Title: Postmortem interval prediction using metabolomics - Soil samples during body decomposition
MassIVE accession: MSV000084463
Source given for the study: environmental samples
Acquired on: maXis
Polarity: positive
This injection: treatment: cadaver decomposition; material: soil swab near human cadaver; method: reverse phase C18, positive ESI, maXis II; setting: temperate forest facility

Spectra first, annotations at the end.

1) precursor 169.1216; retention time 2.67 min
151.113 100 C10H15O+ loss of H2O
169.121 56 precursor
109.103 18
123.116 11 C9H15+ loss of CH2O2
107.075 11
93.072 10
141.093 9 C8H13O2+ loss of C2H4
133.098 8
134.103 8
151.071 8
95.050 7 C6H7O+ loss of C4H10O
111.076 6
133.078 6
111.041 5
95.084 5 C7H11+ loss of C3H6O2
164.892 5
79.056 5 C6H7+ loss of C4H10O2
109.020 4
2) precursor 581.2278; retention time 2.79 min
233.118 100
401.158 97
403.177 97
337.105 88
267.158 74
419.173 44 C26H22F3N2+
402.168 25
404.182 24
338.110 22
231.104 20
268.159 19
219.100 19
167.069 19
183.055 19
265.106 17
579.203 16
265.147 15
192.074 12
3) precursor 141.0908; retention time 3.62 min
95.086 100 C7H11+ loss of CH2O2
141.091 69 precursor
123.081 27 C8H11O+ loss of H2O
96.091 4
124.083 4

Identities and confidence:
1 (169.1216): Likely formula C10H16O2 ([M+H]+, ion C10H17O2+).
Ranked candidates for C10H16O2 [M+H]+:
- UNII-X12NB2ST6R, CCC=CCCC1CCC(=O)O1: 0.09
- 4,5-Epoxy-(E)-2-decenal, CCCCCC1OC1C=CC=O: 0.05
- none of these: 0.86
2 (581.2278): Ion C32H32F3N2O5+; neutral C32H31F3N2O5, RDBE 17; structure open.
3 (141.0908): The ion is C8H13O2+.
